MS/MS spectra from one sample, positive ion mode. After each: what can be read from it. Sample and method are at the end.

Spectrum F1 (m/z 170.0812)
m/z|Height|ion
128.070|100|C6H10NO2+ (C2H2O lost)
111.044|55|C6H7O2+ (C2H5NO lost)
110.060|54|C6H8NO+ (C2H4O2 lost)
82.065|39|C5H8N+ (C3H4O3 lost)
83.049|39|C5H7O+ (C3H5NO2 lost)
100.075|27|C5H10NO+ (C3H2O2 lost)
170.081|24|precursor
55.054|18|C4H7+
112.075|14|C6H10NO+ (C2H2O2 lost)
152.070|13|C8H10NO2+ (H2O lost)
84.044|12|C4H6NO+ (C4H6O2 lost)
86.060|11|C4H8NO+ (C4H4O2 lost)
60.044|9|C2H6NO+
124.075|8|C7H10NO+ (CH2O2 lost)
98.060|7|C5H8NO+ (C3H4O2 lost)
114.971|7|
67.054|6|C5H7+
69.033|6|C4H5O+
Ion formula C8H12NO3+; adduct and structure open. (p = 1.00). RT = 98 s

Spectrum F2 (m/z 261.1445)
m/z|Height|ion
125.071|100|C6H9N2O+
128.070|28|C6H10NO2+
169.097|25|C8H13N2O2+ (C3H8O3 lost)
219.134|23|C9H19N2O4+ (C2H2O lost)
167.081|21|C8H11N2O2+ (C3H10O3 lost)
170.081|17|C8H12NO3+ (C3H9NO2 lost)
149.071|17|C8H9N2O+
261.145|15|precursor
140.070|12|C7H10NO2+
110.060|12|C6H8NO+
201.123|12|C9H17N2O3+ (C2H4O2 lost)
172.042|10|
139.086|9|C7H11N2O+
98.060|8|C5H8NO+
86.060|7|C4H8NO+
243.134|7|C11H19N2O4+ (H2O lost)
243.113|7|
111.044|7|C6H7O2+
Likely formula C11H20N2O5 ([M+H]+, ion C11H21N2O5+). (p = 0.89). RT = 95 s

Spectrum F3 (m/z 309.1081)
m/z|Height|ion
309.108|100|precursor
291.097|36|C14H15N2O5+ (H2O lost)
273.087|35|C14H13N2O4+ (2 H2O lost)
291.134|9|
255.076|8|C14H11N2O3+ (3 H2O lost)
277.082|7|C13H13N2O5+ (CH4O lost)
245.092|4|C13H13N2O3+ (CH2O2 + H2O lost)
263.103|3|C13H15N2O4+ (CH2O2 lost)
218.068|3|
247.107|3|C13H15N2O3+ (CH2O3 lost)
273.123|2|
219.112|2|C12H15N2O2+ (C2H2O4 lost)
229.097|2|C13H13N2O2+ (CH4O4 lost)
213.065|2|C12H9N2O2+ (C2H8O4 lost)
263.139|2|
219.076|2|C11H11N2O3+ (C3H6O3 lost)
249.087|2|C12H13N2O4+ (C2H4O2 lost)
265.118|1|C13H17N2O4+ (CO2 lost)
Likely formula C14H16N2O6 ([M+H]+, ion C14H17N2O6+). (p = 0.86). RT = 96 s

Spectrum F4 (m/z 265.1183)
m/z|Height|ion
265.118|100|precursor
247.108|56|C13H15N2O3+ (H2O lost)
122.071|17|
81.044|15|C4H5N2+
123.079|9|
219.113|7|C12H15N2O2+ (CH2O2 lost)
204.102|6|C12H14NO2+ (CH3NO2 lost)
177.102|6|C10H13N2O+ (C3H4O3 lost)
203.118|5|C12H15N2O+ (CH2O3 lost)
205.097|4|C11H13N2O2+ (C2H4O2 lost)
201.102|4|C12H13N2O+ (CH2O2 + H2O lost)
220.097|4|C12H14NO3+ (CH3NO lost)
229.097|4|C13H13N2O2+ (2 H2O lost)
221.128|4|C12H17N2O2+ (CO2 lost)
247.144|3|
230.081|3|C13H12NO3+ (H2O + NH3 lost)
206.081|3|C11H12NO3+ (C2H5NO lost)
202.086|3|C12H12NO2+ (CH5NO2 lost)
Ion formula C13H17N2O4+; adduct and structure open. (p = 1.00). RT = 94 s

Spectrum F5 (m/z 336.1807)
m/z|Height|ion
336.181|100|precursor
180.102|10|C10H14NO2+
318.170|5|C18H24NO4+ (H2O lost)
319.129|2|
318.135|2|
126.055|2|C6H8NO2+
318.097|2|
190.053|1|
111.044|1|C6H7O2+
290.102|1|
318.149|1|
160.097|1|C7H14NO3+
85.028|1|C4H5O2+
290.138|1|C16H20NO4+ (C2H6O lost)
144.065|1|C6H10NO3+
83.049|1|C5H7O+
138.055|1|C7H8NO2+
74.060|1|C3H8NO+
Likely formula C18H25NO5 ([M+H]+, ion C18H26NO5+). (p = 0.71). RT = 101 s

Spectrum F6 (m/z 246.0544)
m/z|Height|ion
246.054|100|precursor
200.049|66|C7H10N3O2S+ (CH2O2 lost)
138.102|40|C7H12N3+
95.060|35|C5H7N2+
111.055|25|C5H7N2O+
54.034|11|C3H4N+
152.082|10|C7H10N3O+ (CH2O3S lost)
174.076|10|C7H12NO4+ (CN2S lost)
114.055|9|C5H8NO2+
97.076|9|C5H9N2+
84.044|8|C4H6NO+
128.070|8|C6H10NO2+
109.076|7|C6H9N2+
204.106|7|
142.086|7|C7H12NO2+
142.050|7|C6H8NO3+
124.021|7|C6H6NS+
88.039|7|C3H6NO2+
Ion formula C8H12N3O4S+; adduct and structure open. (p = 0.93). RT = 103 s

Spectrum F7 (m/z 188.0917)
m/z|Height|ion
130.086|100|C6H12NO2+ (C2H2O2 lost)
112.076|91|C6H10NO+ (C2H4O3 lost)
84.081|51|C5H10N+
128.070|45|C6H10NO2+ (C2H4O2 lost)
84.044|31|C4H6NO+
111.044|28|C6H7O2+ (C2H7NO2 lost)
83.049|24|C5H7O+
188.092|21|precursor
60.044|21|C2H6NO+
69.033|20|C4H5O+
86.060|15|C4H8NO+
110.060|15|C6H8NO+ (C2H6O3 lost)
170.081|11|C8H12NO3+ (H2O lost)
126.055|11|C6H8NO2+ (C2H6O2 lost)
55.054|11|C4H7+
100.075|11|C5H10NO+ (C3H4O3 lost)
146.081|11|C6H12NO3+ (C2H2O lost)
83.085|10|C6H11+
Ion formula C8H14NO4+; adduct and structure open. (p = 1.00). RT = 95 s

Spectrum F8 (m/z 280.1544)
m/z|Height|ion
280.154|100|precursor
262.143|4|C15H20NO3+ (H2O lost)
234.148|4|C14H20NO2+ (CH2O2 lost)
262.106|3|
134.096|3|C9H12N+
216.138|2|C14H18NO+ (CH2O2 + H2O lost)
220.133|2|C13H18NO2+ (C2H4O2 lost)
206.128|2|
70.065|2|C4H8N+
234.112|2|C13H16NO3+ (C2H6O lost)
221.091|2|
84.044|1|C4H6NO+
164.070|1|C9H10NO2+
174.091|1|C11H12NO+
194.117|1|C11H16NO2+ (C4H6O2 lost)
216.101|1|C13H14NO2+ (C2H8O2 lost)
220.096|1|C12H14NO3+ (C3H8O lost)
244.132|1|C15H18NO2+ (2 H2O lost)
Ion formula C15H22NO4+; adduct and structure open. (p = 0.95). RT = 100 s

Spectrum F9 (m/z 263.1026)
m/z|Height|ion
263.102|100|precursor
148.039|11|C8H6NO2+
245.092|4|C13H13N2O3+ (H2O lost)
245.128|3|
147.055|3|C8H7N2O+
217.097|3|C12H13N2O2+ (CH2O2 lost)
246.112|3|
219.112|3|C12H15N2O2+ (CO2 lost)
176.092|2|
144.065|2|C6H10NO3+
60.044|2|C2H6NO+
203.081|2|C11H11N2O2+ (C2H4O2 lost)
235.107|2|C12H15N2O3+ (CO lost)
218.117|2|
116.070|2|C5H10NO2+
83.049|2|C5H7O+
84.044|2|C4H6NO+
81.033|1|C5H5O+
Ion formula C13H15N2O4+; adduct and structure open. (p = 0.99). RT = 96 s

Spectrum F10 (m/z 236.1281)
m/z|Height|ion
236.128|100|precursor
218.117|8|C13H16NO2+ (H2O lost)
88.076|5|C4H10NO+
190.122|4|C12H16NO+ (CH2O2 lost)
218.081|4|
146.081|4|C6H12NO3+ (C7H6 lost)
190.086|4|C11H12NO2+ (C2H6O lost)
176.107|4|C11H14NO+ (C2H4O2 lost)
192.102|3|C11H14NO2+ (C2H4O lost)
162.091|3|C10H12NO+ (C3H6O2 lost)
132.102|3|C6H14NO2+
121.076|2|
218.154|2|
86.060|2|C4H8NO+
176.070|2|C10H10NO2+ (C3H8O lost)
174.128|2|C12H16N+ (CH2O3 lost)
178.086|2|C10H12NO2+ (C3H6O lost)
146.096|2|C10H12N+ (C3H6O3 lost)
Ion formula C13H18NO3+; adduct and structure open. (p = 1.00). RT = 97 s

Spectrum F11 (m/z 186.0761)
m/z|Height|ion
138.055|100|C7H8NO2+ (CH4O2 lost)
144.065|54|C6H10NO3+ (C2H2O lost)
126.055|49|C6H8NO2+ (C2H4O2 lost)
98.060|27|C5H8NO+ (C3H4O3 lost)
96.044|26|C5H6NO+ (C3H6O3 lost)
186.076|23|precursor
84.044|15|C4H6NO+
168.065|14|C8H10NO3+ (H2O lost)
97.028|11|C5H5O2+ (C3H7NO2 lost)
109.028|9|C6H5O2+ (C2H7NO2 lost)
81.033|8|C5H5O+
127.039|7|C6H7O3+ (C2H5NO lost)
70.065|6|C4H8N+
60.044|6|C2H6NO+
69.033|5|C4H5O+
80.049|5|C5H6N+
56.049|5|C3H6N+
114.055|4|
Ion formula C8H12NO4+; adduct and structure open. (p = 1.00). RT = 106 s

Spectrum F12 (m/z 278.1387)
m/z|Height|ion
278.138|100|precursor
260.128|5|C15H18NO3+ (H2O lost)
232.096|3|C13H14NO3+ (C2H6O lost)
232.133|3|C14H18NO2+ (CH2O2 lost)
111.044|2|C6H7O2+
218.117|2|C13H16NO2+ (C2H4O2 lost)
250.107|2|C13H16NO4+ (C2H4 lost)
83.049|2|C5H7O+
216.138|2|C14H18NO+ (CH2O3 lost)
174.091|2|C11H12NO+
190.086|2|C11H12NO2+ (C4H8O2 lost)
85.028|2|C4H5O2+
202.122|2|C13H16NO+ (C2H4O3 lost)
260.091|2|
110.060|2|C6H8NO+
129.054|2|C6H9O3+
260.164|1|
260.111|1|
Ion formula C15H20NO4+; adduct and structure open. (p = 0.99). RT = 98 s

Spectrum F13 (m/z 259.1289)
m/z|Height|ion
130.086|100|C6H12NO2+
70.065|46|C4H8N+
242.102|22|C11H16NO5+ (NH3 lost)
84.044|20|C4H6NO+
259.129|5|precursor
130.050|5|C5H8NO3+
Likely formula C11H18N2O5 ([M+H]+, ion C11H19N2O5+). Class: Carboxylic acids and derivatives. (p = 1.00). RT = 105 s.
Candidates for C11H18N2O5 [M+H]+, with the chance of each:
- 0.14 COC(=O)C1CCCN1C(=O)CCC(N)C(=O)O (in silico)
- 0.86 none of these

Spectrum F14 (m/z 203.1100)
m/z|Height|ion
113.059|100|C6H9O2+ (C4H10S lost)
141.091|50|C8H13O2+ (C2H6S lost)
203.110|33|precursor
95.049|33|C6H7O+
57.033|33|C3H5O+
95.085|30|C7H11+
85.065|26|C5H9O+
123.080|17|C8H11O+ (C2H8OS lost)
67.054|15|C5H7+
81.070|14|C6H9+
83.049|6|C5H7O+
55.018|6|C3H3O+
55.054|4|C4H7+
71.049|4|C4H7O+
93.070|4|
105.070|3|
Ion formula C10H19O2S+; adduct and structure open. (p = 0.92). RT = 95 s

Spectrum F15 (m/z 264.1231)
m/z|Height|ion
264.122|100|precursor
246.112|7|C14H16NO3+ (H2O lost)
126.055|6|C6H8NO2+
218.117|5|C13H16NO2+ (CH2O2 lost)
84.044|4|C4H6NO+
246.148|3|
220.133|3|C13H18NO2+ (CO2 lost)
204.101|3|C12H14NO2+ (C2H4O2 lost)
196.096|2|C10H14NO3+ (C4H4O lost)
202.122|2|C13H16NO+ (CH2O3 lost)
190.086|2|C11H12NO2+ (C3H6O2 lost)
178.086|2|C10H12NO2+ (C4H6O2 lost)
232.118|2|
128.070|2|C6H10NO2+
160.112|2|C11H14N+
98.060|2|C5H8NO+
214.107|2|C10H16NO4+ (C4H2 lost)
200.106|2|C13H14NO+ (CH2O2 + H2O lost)
Ion formula C14H18NO4+; adduct and structure open. (p = 1.00). RT = 101 s

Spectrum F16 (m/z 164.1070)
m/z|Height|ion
164.107|100|precursor
146.096|49|C10H12N+ (H2O lost)
118.065|6|C8H8N+ (C2H6O lost)
117.057|4|
136.076|4|C8H10NO+ (C2H4 lost)
56.049|4|C3H6N+
120.081|3|C8H10N+ (C2H4O lost)
107.073|3|
131.073|2|
61.010|2|
104.053|2|
149.084|1|
Likely formula C10H13NO ([M+H]+, ion C10H14NO+). (p = 0.98). RT = 93 s

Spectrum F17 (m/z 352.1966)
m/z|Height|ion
174.112|100|C8H16NO3+
352.195|39|precursor
88.075|30|C4H10NO+
160.097|25|C7H14NO3+
132.102|24|C6H14NO2+
320.170|14|C14H26NO7+ (CH4O lost)
98.060|13|C5H8NO+
74.060|13|C3H8NO+
112.075|12|C6H10NO+
100.075|12|C5H10NO+
116.070|11|C5H10NO2+
335.124|11|
118.086|9|C5H12NO2+
142.086|9|C7H12NO2+
156.102|8|C8H14NO2+
72.081|7|C4H10N+
334.129|6|
70.065|6|C4H8N+
Likely formula C15H29NO8 ([M+H]+, ion C15H30NO8+). (p = 0.95). RT = 96 s

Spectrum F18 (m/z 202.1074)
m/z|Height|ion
83.049|100|C5H7O+
202.108|68|precursor
111.044|68|C6H7O2+ (C3H9NO2 lost)
60.044|44|C2H6NO+
84.044|39|C4H6NO+
142.086|38|C7H12NO2+ (C2H4O2 lost)
110.060|36|C6H8NO+ (C3H8O3 lost)
86.060|33|C4H8NO+
100.075|31|C5H10NO+
98.060|30|C5H8NO+
128.070|29|C6H10NO2+ (C3H6O2 lost)
99.044|26|C5H7O2+
125.060|25|C7H9O2+ (C2H7NO2 lost)
75.044|24|C3H7O2+
124.076|24|C7H10NO+ (C2H6O3 lost)
55.054|21|C4H7+
82.065|21|C5H8N+
143.070|20|C7H11O3+ (C2H5NO lost)
Ion formula C9H16NO4+; adduct and structure open. (p = 1.00). RT = 106 s

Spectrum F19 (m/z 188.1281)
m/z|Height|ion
130.086|100|C6H12NO2+ (C3H6O lost)
112.075|93|C6H10NO+ (C3H8O2 lost)
84.080|54|C5H10N+
128.070|46|C6H10NO2+ (C3H8O lost)
84.044|33|C4H6NO+
111.044|20|C6H7O2+ (C3H11NO lost)
83.049|18|C5H7O+
110.060|17|C6H8NO+ (C3H10O2 lost)
60.044|15|C2H6NO+
188.128|14|precursor
126.055|14|C6H8NO2+ (C3H10O lost)
100.075|12|C5H10NO+ (C4H8O2 lost)
170.081|12|
146.081|12|C6H12NO3+ (C3H6 lost)
86.060|11|C4H8NO+
83.085|10|C6H11+
82.065|10|C5H8N+
55.054|9|C4H7+
Likely formula C9H17NO3 ([M+H]+, ion C9H18NO3+). (p = 0.80). RT = 98 s.
Candidates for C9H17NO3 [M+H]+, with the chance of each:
- 0.35 CC(=O)CC(C)NCCCC(=O)O
- 0.11 CC(=O)CC(C)NC(C)(C)C(=O)O
- 0.54 none of these

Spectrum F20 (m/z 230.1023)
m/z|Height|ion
184.097|100|C9H14NO3+ (CH2O2 lost)
230.102|36|precursor
72.080|14|C4H10N+
55.054|11|C4H7+
130.050|8|C5H8NO3+
84.044|5|C4H6NO+
85.028|5|C4H5O2+
59.049|4|C3H7O+
83.049|4|
70.065|3|
101.059|3|
212.011|3|
Ion formula C10H16NO5+; adduct and structure open. Class: Carboxylic acids and derivatives. (p = 1.00). RT = 97 s

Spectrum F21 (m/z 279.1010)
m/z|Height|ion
150.058|100|C5H12NO2S+
104.053|94|C4H10NS+
133.032|79|C5H9O2S+
84.044|66|C4H6NO+
279.098|48|precursor
56.049|35|C3H6N+
261.123|21|
130.050|21|C5H8NO3+
168.065|15|C8H10NO3+
216.069|14|C9H14NO3S+ (CH5NO2 lost)
261.088|14|
61.010|13|C2H5S+
102.055|11|C4H8NO2+
262.074|11|C10H16NO5S+ (NH3 lost)
233.128|7|
122.060|7|C7H8NO+
179.081|7|
216.102|6|
Level 2: gamma-Glutamylmethionine | C10H18N2O5S | [M+H]+ | CSCCC(NC(=O)CCC(N)C(=O)O)C(=O)O. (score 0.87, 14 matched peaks). RT = 102 s

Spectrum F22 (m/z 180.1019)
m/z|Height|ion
180.102|100|precursor
162.091|18|C10H12NO+ (H2O lost)
134.096|17|C9H12N+ (CH2O2 lost)
120.081|10|C8H10N+ (C2H4O2 lost)
135.104|10|C9H13N+•
122.060|8|C7H8NO+ (C3H6O lost)
152.070|8|C8H10NO2+ (C2H4 lost)
148.076|5|C9H10NO+ (CH4O lost)
151.063|4|C8H9NO2+•
165.078|3|C9H11NO2+•
134.060|3|C8H8NO+ (C2H6O lost)
121.065|2|C8H9O+ (C2H5NO lost)
107.073|2|C7H9N+•
106.065|2|C7H8N+ (C3H6O2 lost)
60.081|2|C3H10N+
152.107|2|C9H14NO+ (CO lost)
103.054|2|C8H7+ (C2H7NO2 lost)
79.054|2|C6H7+
Ion formula C10H14NO2+; adduct and structure open. (p = 1.00). RT = 99 s

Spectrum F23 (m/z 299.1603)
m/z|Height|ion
299.160|100|precursor
255.097|27|C11H15N2O5+ (C3H8 lost)
284.137|12|C13H20N2O5+•
185.092|7|C8H13N2O3+
253.118|5|C12H17N2O4+ (C2H6O lost)
224.115|4|C11H16N2O3+•
225.123|4|C11H17N2O3+ (C3H6O2 lost)
281.150|3|C14H21N2O4+ (H2O lost)
281.114|3|
138.055|3|C7H8NO2+
256.100|2|
135.080|2|C9H11O+
193.097|2|C10H13N2O2+
276.139|2|
285.142|2|
74.071|2|
110.060|2|C6H8NO+
180.065|2|C9H10NO3+
Likely formula C14H22N2O5 ([M+H]+, ion C14H23N2O5+). (p = 0.94). RT = 102 s

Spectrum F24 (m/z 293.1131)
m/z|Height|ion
293.113|100|precursor
249.123|50|C13H17N2O3+ (CO2 lost)
231.113|26|C13H15N2O2+ (CH2O3 lost)
275.102|19|C14H15N2O4+ (H2O lost)
275.175|15|
275.139|7|
215.081|7|C12H11N2O2+ (C2H6O3 lost)
235.071|6|C11H11N2O4+ (C3H6O lost)
203.118|6|C12H15N2O+ (C2H2O4 lost)
247.108|6|C13H15N2O3+ (CH2O2 lost)
257.092|5|C14H13N2O3+ (2 H2O lost)
233.092|4|C12H13N2O3+ (C2H4O2 lost)
149.074|3|
161.107|3|C10H13N2+
135.080|3|C9H11O+
177.091|3|C11H13O2+
191.082|3|C10H11N2O2+
136.075|3|C8H10NO+
Likely formula C14H16N2O5 ([M+H]+, ion C14H17N2O5+). (p = 0.86). RT = 96 s

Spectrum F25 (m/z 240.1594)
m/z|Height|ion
240.159|100|precursor
222.149|12|C13H20NO2+ (H2O lost)
87.044|6|C4H7O2+
180.138|5|C11H18NO+ (C2H4O2 lost)
222.076|4|
178.050|4|
222.112|3|
194.118|3|C11H16NO2+ (C2H6O lost)
166.123|3|C10H16NO+ (C3H6O2 lost)
99.044|3|C5H7O2+
194.081|3|
70.065|3|C4H8N+
180.065|3|
180.102|3|C10H14NO2+ (C3H8O lost)
81.033|2|C5H5O+
85.028|2|C4H5O2+
150.091|2|C9H12NO+ (C4H10O2 lost)
166.086|2|C9H12NO2+ (C4H10O lost)
Ion formula C13H22NO3+; adduct and structure open. (p = 0.98). RT = 94 s

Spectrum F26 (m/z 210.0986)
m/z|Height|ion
210.099|100|precursor
195.075|33|C7H9N5O2+•
126.066|10|C5H8N3O+ (C3H4N2O lost)
154.061|5|C6H8N3O2+ (C2H4N2 lost)
57.045|4|C2H5N2+
192.102|3|
153.053|2|
149.071|2|
150.128|2|
164.071|2|
192.065|2|
166.072|2|C6H8N5O+ (C2H4O lost)
192.138|1|
136.076|1|
164.107|1|
150.091|1|
87.044|1|
150.055|1|
Likely formula C8H11N5O2 ([M+H]+, ion C8H12N5O2+). (p = 0.92). RT = 100 s.
Candidates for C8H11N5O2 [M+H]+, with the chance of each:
- 0.08 8-hydroxy-6-imino-1,3,9-trimethylpurin-2-one, Cn1c(=N)c2nc(O)n(C)c2n(C)c1=O
- 0.06 2-amino-6-methoxy-7,9-dimethylpurin-8-one, COc1nc(N)nc2c1n(C)c(=O)n2C
- 0.04 8-Aminocaffeine, Cn1c(=O)c2c(nc(N)n2C)n(C)c1=O
- 0.03 Cn1c(=O)c2c(nc(O)n2C)n(C)c1=N (in silico)
- 0.79 none of these

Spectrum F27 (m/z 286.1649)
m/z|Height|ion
286.165|100|precursor
226.144|74|C12H20NO3+ (C2H4O2 lost)
212.128|23|C11H18NO3+ (C3H6O2 lost)
70.065|8|C4H8N+
268.154|4|C14H22NO4+ (H2O lost)
242.132|3|
269.096|3|
135.044|3|
215.139|2|
Ion formula C14H24NO5+; adduct and structure open. (p = 0.99). RT = 100 s

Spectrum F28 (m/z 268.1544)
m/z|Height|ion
268.154|100|precursor
208.133|7|C12H18NO2+ (C2H4O2 lost)
250.144|4|C14H20NO3+ (H2O lost)
250.107|3|
194.117|3|C11H16NO2+ (C3H6O2 lost)
222.149|3|C13H20NO2+ (CH2O2 lost)
100.039|2|C4H6NO2+
124.112|2|C8H14N+
154.086|1|C8H12NO2+
222.112|1|C12H16NO3+ (C2H6O lost)
232.097|1|
190.086|1|C11H12NO2+ (C3H10O2 lost)
136.075|1|C8H10NO+
194.081|1|C10H12NO3+ (C4H10O lost)
204.138|1|C13H18NO+ (CH2O2 + H2O lost)
182.117|1|C10H16NO2+ (C4H6O2 lost)
208.097|1|C11H14NO3+ (C3H8O lost)
84.080|1|C5H10N+
Ion formula C14H22NO4+; adduct and structure open. (p = 0.97). RT = 97 s

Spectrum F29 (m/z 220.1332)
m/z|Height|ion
220.133|100|precursor
120.057|22|C8H8O+•
174.128|13|C12H16N+ (CH2O2 lost)
128.070|12|C6H10NO2+ (C7H8 lost)
202.122|10|C13H16NO+ (H2O lost)
80.026|7|C5H4O+•
112.075|7|C6H10NO+
170.081|6|
111.044|4|C6H7O2+
146.081|4|
84.044|3|C4H6NO+
188.092|3|
110.060|3|C6H8NO+
86.060|3|C4H8NO+
85.065|3|C5H9O+
83.049|3|C5H7O+
60.044|2|C2H6NO+
100.075|2|C5H10NO+
Ion formula C13H18NO2+; adduct and structure open. (p = 0.99). RT = 99 s

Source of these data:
Instrument: Orbitrap Fusion Lumos
Preparation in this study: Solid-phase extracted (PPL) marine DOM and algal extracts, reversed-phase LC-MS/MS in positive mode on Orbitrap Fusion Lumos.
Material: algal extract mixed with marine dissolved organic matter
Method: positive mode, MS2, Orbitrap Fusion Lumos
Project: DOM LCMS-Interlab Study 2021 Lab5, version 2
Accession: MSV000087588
